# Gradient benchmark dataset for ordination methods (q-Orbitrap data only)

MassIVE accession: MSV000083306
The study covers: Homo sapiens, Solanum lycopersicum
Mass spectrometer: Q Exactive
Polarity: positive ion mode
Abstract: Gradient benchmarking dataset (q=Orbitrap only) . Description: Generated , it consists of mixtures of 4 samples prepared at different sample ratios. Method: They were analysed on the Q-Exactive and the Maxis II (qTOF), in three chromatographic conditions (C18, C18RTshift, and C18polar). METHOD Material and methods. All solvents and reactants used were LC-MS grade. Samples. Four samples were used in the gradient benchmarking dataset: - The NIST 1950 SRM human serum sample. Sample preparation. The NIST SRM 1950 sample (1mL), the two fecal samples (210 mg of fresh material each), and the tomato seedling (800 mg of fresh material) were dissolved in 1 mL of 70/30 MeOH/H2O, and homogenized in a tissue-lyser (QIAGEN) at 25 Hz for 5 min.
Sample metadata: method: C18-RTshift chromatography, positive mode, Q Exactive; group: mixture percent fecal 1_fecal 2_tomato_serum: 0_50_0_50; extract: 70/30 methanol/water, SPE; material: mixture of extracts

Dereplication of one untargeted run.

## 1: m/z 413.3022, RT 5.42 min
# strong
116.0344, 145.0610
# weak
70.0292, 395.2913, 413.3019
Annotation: The ion is C22H41N2O5+. Class: Carboxylic acids and derivatives.
Peaks:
413.3019: C22H41N2O5+ precursor
395.2913: C22H39N2O4+ (H2O lost)
145.0610: C5H9N2O3+
116.0344: C4H6NO3+
70.0292: C3H4NO+

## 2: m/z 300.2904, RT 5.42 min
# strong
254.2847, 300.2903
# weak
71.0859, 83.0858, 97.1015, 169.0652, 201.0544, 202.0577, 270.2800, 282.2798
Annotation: Likely formula C18H37NO2 ([M+H]+, ion C18H38NO2+).
Peaks:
300.2903: C18H38NO2+ precursor
282.2798: C18H36NO+ (H2O lost)
270.2800: C17H36NO+ (CH2O lost)
254.2847: C17H36N+ (CH2O2 lost)
97.1015: C7H13+
83.0858: C6H11+
71.0859: C5H11+
Candidates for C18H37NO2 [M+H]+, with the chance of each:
2-aminooctadecanoic acid, CCCCCCCCCCCCCCCCC(N)C(=O)O: 6%
3-dehydro-sphinganine, CCCCCCCCCCCCCCCC(=O)C(N)CO: 5%
other: 89%

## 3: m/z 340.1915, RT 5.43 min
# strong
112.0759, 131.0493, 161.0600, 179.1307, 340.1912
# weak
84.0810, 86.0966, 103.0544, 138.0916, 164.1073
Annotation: The ion is C21H26NO3+. Class: Benzodioxoles.
Peaks:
340.1912: C21H26NO3+ precursor
179.1307: C11H17NO+•
164.1073: C10H14NO+
161.0600: C10H9O2+
138.0916: C8H12NO+
131.0493: C9H7O+
112.0759: C6H10NO+
103.0544: C8H7+
86.0966: C5H12N+
84.0810: C5H10N+

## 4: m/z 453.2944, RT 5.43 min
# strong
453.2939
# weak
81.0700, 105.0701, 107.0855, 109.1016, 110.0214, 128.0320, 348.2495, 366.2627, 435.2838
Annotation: Likely formula C22H42N2O6 ([M+Na]+, ion C22H42N2NaO6+). Class: Carboxylic acids and derivatives.
Peaks:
453.2939: C22H42N2NaO6+ precursor
435.2838: C22H40N2NaO5+ (H2O lost)
366.2627: C19H37NNaO4+ (C3H5NO2 lost)
128.0320: C3H7NNaO3+
110.0214: C3H5NNaO2+
109.1016: C8H13+
107.0855: C8H11+
105.0701: C8H9+
81.0700: C6H9+
Candidates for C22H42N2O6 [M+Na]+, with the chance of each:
N-3-hydroxy-13-methyl-hexadecanoyl glycyl-serine, CC(C)CCCCCCCCCCCC(O)CC(=O)NCC(=O)NC(CO)C(=O)O: 30%
CCCCCCCCCCCCCCC(O)CC(=O)NCC(=O)NC(CO)C(=O)O (in silico): 5%
other: 65%

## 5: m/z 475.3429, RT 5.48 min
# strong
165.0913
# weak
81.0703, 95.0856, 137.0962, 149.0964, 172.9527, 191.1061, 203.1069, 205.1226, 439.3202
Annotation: The ion is C29H47O5+. Class: Prenol lipids.
Peaks:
439.3202: C29H43O3+ (2 H2O lost)
205.1226: C13H17O2+
203.1069: C13H15O2+
191.1061: C12H15O2+
165.0913: C10H13O2+
149.0964: C10H13O+
137.0962: C9H13O+
95.0856: C7H11+
81.0703: C6H9+

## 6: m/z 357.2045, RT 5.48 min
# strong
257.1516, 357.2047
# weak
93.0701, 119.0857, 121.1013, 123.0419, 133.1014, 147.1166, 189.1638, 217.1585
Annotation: Likely formula C20H30O4 ([M+Na]+, ion C20H30NaO4+).
Peaks:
357.2047: C20H30NaO4+ precursor
257.1516: C15H22NaO2+
217.1585: C15H21O+
189.1638: C14H21+
147.1166: C11H15+
133.1014: C10H13+
123.0419: C5H8NaO2+
119.0857: C9H11+
93.0701: C7H9+

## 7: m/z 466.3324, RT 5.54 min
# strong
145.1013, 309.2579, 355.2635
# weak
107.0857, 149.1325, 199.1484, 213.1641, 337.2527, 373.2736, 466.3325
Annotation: The ion is C30H44NO3+. Class: Steroids and steroid derivatives.
Peaks:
466.3325: C30H44NO3+ precursor
373.2736: C24H37O3+ (C6H7N lost)
355.2635: C24H35O2+
337.2527: C24H33O+
309.2579: C23H33+
213.1641: C16H21+
199.1484: C15H19+
149.1325: C11H17+
145.1013: C11H13+
107.0857: C8H11+

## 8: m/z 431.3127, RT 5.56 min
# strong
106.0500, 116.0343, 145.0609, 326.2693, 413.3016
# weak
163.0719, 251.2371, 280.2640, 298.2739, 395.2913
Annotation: Likely formula C22H42N2O6 ([M+H]+, ion C22H43N2O6+). Class: Carboxylic acids and derivatives.
Peaks:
413.3016: C22H41N2O5+ (H2O lost)
395.2913: C22H39N2O4+ (2 H2O lost)
326.2693: C19H36NO3+
298.2739: C18H36NO2+
280.2640: C18H34NO+
251.2371: C17H31O+
163.0719: C5H11N2O4+
145.0609: C5H9N2O3+
116.0343: C4H6NO3+
106.0500: C3H8NO3+
Candidates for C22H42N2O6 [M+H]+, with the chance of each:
N-3-hydroxy-13-methyl-hexadecanoyl glycyl-serine, CC(C)CCCCCCCCCCCC(O)CC(=O)NCC(=O)NC(CO)C(=O)O: 30%
CCCCCCCCCCCCCCC(O)CC(=O)NCC(=O)NC(CO)C(=O)O (in silico): 3%
CCCC(C)CCCCCCCCCC(O)CC(=O)NCC(=O)NC(CO)C(=O)O: 3%
other: 64%

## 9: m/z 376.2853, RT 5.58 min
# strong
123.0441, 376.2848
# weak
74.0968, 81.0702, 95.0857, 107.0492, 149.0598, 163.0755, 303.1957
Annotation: The ion is C23H38NO3+. Class: Phenols.
Peaks:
376.2848: C23H38NO3+ precursor
303.1957: C19H27O3+ (C4H11N lost)
163.0755: C10H11O2+
149.0598: C9H9O2+
123.0441: C7H7O2+
107.0492: C7H7O+
95.0857: C7H11+
81.0702: C6H9+
74.0968: C4H12N+

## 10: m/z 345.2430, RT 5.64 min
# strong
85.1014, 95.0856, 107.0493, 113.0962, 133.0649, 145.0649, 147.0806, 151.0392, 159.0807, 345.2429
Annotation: The ion is C22H33O3+.
Peaks:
345.2429: C22H33O3+ precursor
159.0807: C11H11O+
151.0392: C8H7O3+
147.0806: C10H11O+
145.0649: C10H9O+
133.0649: C9H9O+
113.0962: C7H13O+
107.0493: C7H7O+
95.0856: C7H11+
85.1014: C6H13+

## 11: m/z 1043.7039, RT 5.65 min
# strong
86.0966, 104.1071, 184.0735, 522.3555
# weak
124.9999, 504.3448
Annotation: The ion is C52H105N2O14P2+.
Peaks:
504.3448: C26H51NO6P+
184.0735: C5H15NO4P+
124.9999: C2H6O4P+
104.1071: C5H14NO+
86.0966: C5H12N+

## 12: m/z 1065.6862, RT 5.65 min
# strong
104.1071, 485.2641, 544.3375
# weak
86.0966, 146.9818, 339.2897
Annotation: The ion is C52H104N2NaO14P2+. Class: Glycerophospholipids.
Peaks:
146.9818: C2H5NaO4P+
104.1071: C5H14NO+
86.0966: C5H12N+

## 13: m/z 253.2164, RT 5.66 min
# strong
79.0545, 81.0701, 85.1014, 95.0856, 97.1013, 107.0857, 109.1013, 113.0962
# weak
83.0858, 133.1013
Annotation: The ion is C16H29O2+. Class: Fatty Acyls.
Peaks:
133.1013: C10H13+
113.0962: C7H13O+
109.1013: C8H13+
107.0857: C8H11+
97.1013: C7H13+
95.0856: C7H11+
85.1014: C6H13+
83.0858: C6H11+
81.0701: C6H9+
79.0545: C6H7+
Candidates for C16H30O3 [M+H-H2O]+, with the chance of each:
10-keto palmitic acid, CCCCCCC(=O)CCCCCCCCC(=O)O: 34%
other: 66%

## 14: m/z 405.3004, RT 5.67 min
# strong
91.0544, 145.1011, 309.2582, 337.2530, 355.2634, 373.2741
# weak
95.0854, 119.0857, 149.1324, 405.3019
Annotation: methyl (3alpha)-3-hydroxy-12-oxocholan-24-oate, C25H40O4, [M+H]+, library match (level 2). SMILES COC(=O)CCC(C)C1CCC2C3CCC4CC(O)CCC4(C)C3CC(=O)C12C Stereochemistry is not determined. Class: Lipids and lipid-like molecules / Steroids and steroid derivatives.
Peaks:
405.3019: C25H41O4+ precursor
373.2741: C24H37O3+ (CH4O lost)
355.2634: C24H35O2+ (CH6O2 lost)
337.2530: C24H33O+ (CH8O3 lost)
309.2582: C23H33+ (C2H8O4 lost)
149.1324: C11H17+
145.1011: C11H13+
119.0857: C9H11+
95.0854: C7H11+
91.0544: C7H7+

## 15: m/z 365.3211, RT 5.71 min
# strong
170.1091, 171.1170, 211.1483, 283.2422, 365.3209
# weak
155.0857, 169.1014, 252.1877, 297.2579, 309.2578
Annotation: Best ion formula, uncertain: C27H41+.
Peaks:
365.3209: C27H41+ precursor
309.2578: C23H33+ (C4H8 lost)
297.2579: C22H33+ (C5H8 lost)
283.2422: C21H31+ (C6H10 lost)
252.1877: C19H24+•
211.1483: C16H19+
171.1170: C13H15+
170.1091: C13H14+•
169.1014: C13H13+
155.0857: C12H11+

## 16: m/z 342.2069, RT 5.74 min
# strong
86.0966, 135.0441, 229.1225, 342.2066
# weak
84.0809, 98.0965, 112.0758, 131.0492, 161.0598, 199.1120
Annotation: The ion is C21H28NO3+. Class: Benzodioxoles.
Peaks:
342.2066: C21H28NO3+ precursor
229.1225: C15H17O2+
199.1120: C14H15O+
161.0598: C10H9O2+
135.0441: C8H7O2+
131.0492: C9H7O+
112.0758: C6H10NO+
98.0965: C6H12N+
86.0966: C5H12N+
84.0809: C5H10N+

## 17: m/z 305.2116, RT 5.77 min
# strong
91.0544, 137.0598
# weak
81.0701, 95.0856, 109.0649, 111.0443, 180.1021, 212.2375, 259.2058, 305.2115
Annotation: The ion is C19H29O3+.
Peaks:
305.2115: C19H29O3+ precursor
259.2058: C18H27O+ (CH2O2 lost)
137.0598: C8H9O2+
111.0443: C6H7O2+
109.0649: C7H9O+
95.0856: C7H11+
91.0544: C7H7+
81.0701: C6H9+

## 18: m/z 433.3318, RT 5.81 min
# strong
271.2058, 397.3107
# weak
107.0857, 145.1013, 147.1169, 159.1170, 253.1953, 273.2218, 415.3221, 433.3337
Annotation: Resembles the [M+H]+ spectrum of Hecogenin (CC1CCC2(OC1)OC1CC3C4CCC5CC(O)CCC5(C)C4CC(=O)C3(C)C1C2C, m/z 431.3156); the precursor differs by +H2. Ion C27H45O4+, neutral C27H44O4. The formula is firmer than the structure.
Peaks:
433.3337: C27H45O4+ precursor
415.3221: C27H43O3+ (H2O lost)
397.3107: C27H41O2+ (2 H2O lost)
271.2058: C19H27O+
159.1170: C12H15+
147.1169: C11H15+
145.1013: C11H13+
107.0857: C8H11+

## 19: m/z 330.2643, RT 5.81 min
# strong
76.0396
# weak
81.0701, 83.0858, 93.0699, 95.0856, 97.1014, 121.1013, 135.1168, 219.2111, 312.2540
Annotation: Likely formula C18H35NO4 ([M+H]+, ion C18H36NO4+).
Peaks:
312.2540: C18H34NO3+ (H2O lost)
219.2111: C16H27+
135.1168: C10H15+
97.1014: C7H13+
95.0856: C7H11+
93.0699: C7H9+
83.0858: C6H11+
81.0701: C6H9+
76.0396: C2H6NO2+
Candidates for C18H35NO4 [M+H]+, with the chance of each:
3-hydroxyhexadecanoyl glycine, CCCCCCCCCCCCCC(O)CC(=O)NCC(=O)O: 30%
CCCCCCCCCC(O)CCCCCC(=O)NCC(=O)O (in silico): 3%
other: 67%

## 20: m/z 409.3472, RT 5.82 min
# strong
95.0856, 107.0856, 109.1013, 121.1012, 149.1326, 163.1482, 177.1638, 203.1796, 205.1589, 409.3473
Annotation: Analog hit: Katonic acid | CC1(C(=O)O)CCC2(C)CCC3(C)C(=CCC4C5(C)CCC(O)C(C)(C)C5CCC43C)C2C1 | [M+H-H2O]+ | delta -30.0106 | -CH2O. Ion formula C29H45O+. The link is tentative.
Peaks:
409.3473: C29H45O+ precursor
205.1589: C14H21O+
203.1796: C15H23+
177.1638: C13H21+
163.1482: C12H19+
149.1326: C11H17+
109.1013: C8H13+
107.0856: C8H11+
95.0856: C7H11+

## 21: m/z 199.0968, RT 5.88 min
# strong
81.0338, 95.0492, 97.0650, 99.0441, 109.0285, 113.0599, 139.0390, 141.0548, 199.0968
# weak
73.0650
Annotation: Likely formula C10H14O4 ([M+H]+, ion C10H15O4+).
Peaks:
199.0968: C10H15O4+ precursor
141.0548: C7H9O3+ (C3H6O lost)
139.0390: C7H7O3+ (C3H8O lost)
113.0599: C6H9O2+ (C4H6O2 lost)
109.0285: C6H5O2+ (C4H10O2 lost)
99.0441: C5H7O2+
97.0650: C6H9O+
95.0492: C6H7O+
81.0338: C5H5O+
73.0650: C4H9O+
Candidates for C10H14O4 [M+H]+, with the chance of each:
2-[5-(methoxymethyl)furan-2-yl]-1,3-dioxane, COCc1ccc(C2OCCCO2)o1: 12%
other: 88%

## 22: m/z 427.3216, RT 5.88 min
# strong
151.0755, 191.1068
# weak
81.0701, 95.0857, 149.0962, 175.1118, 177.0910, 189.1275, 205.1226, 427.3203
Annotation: The ion is C28H43O3+. Class: Prenol lipids.
Peaks:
427.3203: C28H43O3+ precursor
205.1226: C13H17O2+
191.1068: C12H15O2+
189.1275: C13H17O+
177.0910: C11H13O2+
175.1118: C12H15O+
151.0755: C9H11O2+
149.0962: C10H13O+
95.0857: C7H11+
81.0701: C6H9+
Candidates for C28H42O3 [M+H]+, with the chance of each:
13'-Hydroxy-gamma-tocotrienol, CC(=CCCC(C)=CCCC(C)=CCCC1(C)CCc2cc(O)c(C)c(C)c2O1)CO: 12%
other: 88%

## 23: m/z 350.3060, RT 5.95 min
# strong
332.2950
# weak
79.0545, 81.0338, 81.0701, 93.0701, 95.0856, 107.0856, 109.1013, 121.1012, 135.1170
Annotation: The ion is C22H40NO2+.
Peaks:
332.2950: C22H38NO+ (H2O lost)
135.1170: C10H15+
109.1013: C8H13+
107.0856: C8H11+
95.0856: C7H11+
93.0701: C7H9+
81.0701: C6H9+
81.0338: C5H5O+
79.0545: C6H7+

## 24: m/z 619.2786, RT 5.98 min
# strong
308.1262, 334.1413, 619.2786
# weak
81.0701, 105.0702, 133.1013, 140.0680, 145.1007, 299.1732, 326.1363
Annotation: Likely formula C36H40N2O6 ([M+Na]+, ion C36H40N2NaO6+). Class: Benzodioxoles. Another ion of the same compound would help confirm this.
Peaks:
619.2786: C36H40N2NaO6+ precursor
334.1413: C19H21NNaO3+
326.1363: C17H21NNaO4+
308.1262: C17H19NNaO3+
299.1732: C16H24N2NaO2+
145.1007: C11H13+
140.0680: C5H11NNaO2+
133.1013: C10H13+
105.0702: C8H9+
81.0701: C6H9+

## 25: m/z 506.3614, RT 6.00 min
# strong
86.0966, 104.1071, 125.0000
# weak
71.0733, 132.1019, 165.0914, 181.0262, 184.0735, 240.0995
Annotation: [M+H]+ of LPC O-18:2, C26H52NO6P.
Peaks:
240.0995: C8H19NO5P+
184.0735: C5H15NO4P+
181.0262: C5H10O5P+
165.0914: C10H13O2+
132.1019: C6H14NO2+
125.0000: C2H6O4P+
104.1071: C5H14NO+
86.0966: C5H12N+

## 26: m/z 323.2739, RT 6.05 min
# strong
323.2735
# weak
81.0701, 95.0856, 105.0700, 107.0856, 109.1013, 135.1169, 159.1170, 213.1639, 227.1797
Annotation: The ion is C24H35+.
Peaks:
323.2735: C24H35+ precursor
227.1797: C17H23+ (C7H12 lost)
213.1639: C16H21+
159.1170: C12H15+
135.1169: C10H15+
109.1013: C8H13+
107.0856: C8H11+
105.0700: C8H9+
95.0856: C7H11+
81.0701: C6H9+

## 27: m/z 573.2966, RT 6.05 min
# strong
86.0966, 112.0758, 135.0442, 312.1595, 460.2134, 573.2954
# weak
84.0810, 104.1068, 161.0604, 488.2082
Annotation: Likely formula C34H40N2O6 ([M+H]+, ion C34H41N2O6+).
Peaks:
573.2954: C34H41N2O6+ precursor
488.2082: C29H30NO6+ (C5H11N lost)
460.2134: C28H30NO5+
312.1595: C19H22NO3+
161.0604: C10H9O2+
135.0442: C8H7O2+
112.0758: C6H10NO+
104.1068: C5H14NO+
86.0966: C5H12N+
84.0810: C5H10N+
Candidates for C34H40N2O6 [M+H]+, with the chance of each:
O=C(C1C=CC(c2ccc3c(c2)OCO3)C(C(=O)N2CCCCC2)C1CCc1ccc2c(c1)OCO2)N1CCCCC1: 30%
O=C(C=CC1C(CCc2ccc3c(c2)OCO3)C(C(=O)N2CCCCC2)C1c1ccc2c(c1)OCO2)N1CCCCC1: 11%
other: 59%

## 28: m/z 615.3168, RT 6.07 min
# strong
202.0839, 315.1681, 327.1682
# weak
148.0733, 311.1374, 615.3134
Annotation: Likely formula C33H44N4O6 ([M+Na]+, ion C33H44N4NaO6+). Class: Tetrapyrroles and derivatives.
Peaks:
615.3134: C33H44N4NaO6+ precursor
327.1682: C17H24N2NaO3+
315.1681: C16H24N2NaO3+
311.1374: C16H20N2NaO3+
202.0839: C10H13NNaO2+
148.0733: C7H11NNaO+
Candidates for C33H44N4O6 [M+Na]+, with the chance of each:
C=CC1=C(C)C(Cc2[nH]c(CC3=C(CCC(=O)O)C(C)C(=CC4NC(=O)C(C)C4CC)N3)c(CCC(=O)O)c2C)NC1=O: 14%
other: 86%

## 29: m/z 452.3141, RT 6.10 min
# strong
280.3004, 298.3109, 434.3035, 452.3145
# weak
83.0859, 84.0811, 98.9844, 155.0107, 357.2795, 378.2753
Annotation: [M+H]+ of LPE O-17:1, C22H46NO6P.
Peaks:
452.3145: C22H47NO6P+ precursor
434.3035: C22H45NO5P+ (H2O lost)
298.3109: C19H40NO+
280.3004: C19H38N+
155.0107: C3H8O5P+
98.9844: H4O4P+
84.0811: C5H10N+
83.0859: C6H11+

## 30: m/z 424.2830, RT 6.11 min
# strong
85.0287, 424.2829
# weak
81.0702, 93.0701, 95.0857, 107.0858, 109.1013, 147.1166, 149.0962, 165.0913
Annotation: The ion is C25H39NNaO3+. Another ion of the same compound would help confirm this.
Peaks:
424.2829: C25H39NNaO3+ precursor
165.0913: C10H13O2+
149.0962: C10H13O+
147.1166: C11H15+
109.1013: C8H13+
107.0858: C8H11+
95.0857: C7H11+
93.0701: C7H9+
85.0287: C4H5O2+
81.0702: C6H9+

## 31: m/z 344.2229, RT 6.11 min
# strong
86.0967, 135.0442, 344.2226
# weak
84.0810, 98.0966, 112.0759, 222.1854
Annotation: Likely formula C21H29NO3 ([M+H]+, ion C21H30NO3+). Class: Benzodioxoles.
Peaks:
344.2226: C21H30NO3+ precursor
222.1854: C14H24NO+
135.0442: C8H7O2+
112.0759: C6H10NO+
98.0966: C6H12N+
86.0967: C5H12N+
84.0810: C5H10N+
Candidates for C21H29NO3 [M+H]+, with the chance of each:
Piperolein B, O=C(CCCCCCC=Cc1ccc2c(c1)OCO2)N1CCCCC1: 30%
other: 70%

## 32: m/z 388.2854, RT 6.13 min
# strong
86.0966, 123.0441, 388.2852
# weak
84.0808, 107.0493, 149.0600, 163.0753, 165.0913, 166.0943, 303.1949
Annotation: Likely formula C24H37NO3 ([M+H]+, ion C24H38NO3+).
Peaks:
388.2852: C24H38NO3+ precursor
303.1949: C19H27O3+ (C5H11N lost)
165.0913: C10H13O2+
163.0753: C10H11O2+
149.0600: C9H9O2+
123.0441: C7H7O2+
107.0493: C7H7O+
86.0966: C5H12N+
84.0808: C5H10N+
Candidates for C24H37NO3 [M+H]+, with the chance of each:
O=C(C=CCCCCCCCCCCc1ccc(O)c(O)c1)N1CCCCC1 (in silico): 14%
other: 86%

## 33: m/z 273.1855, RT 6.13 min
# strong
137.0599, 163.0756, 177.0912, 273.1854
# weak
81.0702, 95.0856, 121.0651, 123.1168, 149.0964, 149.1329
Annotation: The ion is C18H25O2+.
Peaks:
273.1854: C18H25O2+ precursor
177.0912: C11H13O2+ (C7H12 lost)
163.0756: C10H11O2+
149.1329: C11H17+
149.0964: C10H13O+
137.0599: C8H9O2+
123.1168: C9H15+
121.0651: C8H9O+
95.0856: C7H11+
81.0702: C6H9+

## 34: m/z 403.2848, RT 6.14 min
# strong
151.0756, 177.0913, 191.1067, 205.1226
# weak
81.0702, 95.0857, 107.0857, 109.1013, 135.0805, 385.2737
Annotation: The ion is C25H39O4+. Class: Prenol lipids.
Peaks:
385.2737: C25H37O3+ (H2O lost)
205.1226: C13H17O2+
191.1067: C12H15O2+
177.0913: C11H13O2+
151.0756: C9H11O2+
135.0805: C9H11O+
109.1013: C8H13+
107.0857: C8H11+
95.0857: C7H11+
81.0702: C6H9+

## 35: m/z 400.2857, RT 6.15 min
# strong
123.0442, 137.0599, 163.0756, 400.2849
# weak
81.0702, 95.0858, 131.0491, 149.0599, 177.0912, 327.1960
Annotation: The ion is C25H38NO3+.
Peaks:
400.2849: C25H38NO3+ precursor
327.1960: C21H27O3+ (C4H11N lost)
177.0912: C11H13O2+
163.0756: C10H11O2+
149.0599: C9H9O2+
137.0599: C8H9O2+
131.0491: C9H7O+
123.0442: C7H7O2+
95.0858: C7H11+
81.0702: C6H9+

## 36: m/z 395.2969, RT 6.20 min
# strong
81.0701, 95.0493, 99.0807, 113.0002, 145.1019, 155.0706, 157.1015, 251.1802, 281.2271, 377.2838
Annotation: The ion is C27H39O2+.
Peaks:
377.2838: C27H37O+ (H2O lost)
281.2271: C21H29+
251.1802: C19H23+
157.1015: C12H13+
145.1019: C11H13+
99.0807: C6H11O+
95.0493: C6H7O+
81.0701: C6H9+

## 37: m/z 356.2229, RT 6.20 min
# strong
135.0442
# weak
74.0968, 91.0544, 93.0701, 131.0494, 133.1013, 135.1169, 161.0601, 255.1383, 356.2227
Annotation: The ion is C22H30NO3+. Class: Benzodioxoles.
Peaks:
356.2227: C22H30NO3+ precursor
255.1383: C17H19O2+
161.0601: C10H9O2+
135.1169: C10H15+
135.0442: C8H7O2+
133.1013: C10H13+
131.0494: C9H7O+
93.0701: C7H9+
91.0544: C7H7+
74.0968: C4H12N+

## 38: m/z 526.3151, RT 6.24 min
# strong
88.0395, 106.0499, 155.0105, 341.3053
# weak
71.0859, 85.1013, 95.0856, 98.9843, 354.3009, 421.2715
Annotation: Level 3: C24H48NO9P | [M+H]+ | LPS 18:0 or isomer. The spectrum gives chain length, not branching or attachment site.
Peaks:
421.2715: C21H42O6P+
354.3009: C21H40NO3+
341.3053: C21H41O3+
155.0105: C3H8O5P+
106.0499: C3H8NO3+
98.9843: H4O4P+
95.0856: C7H11+
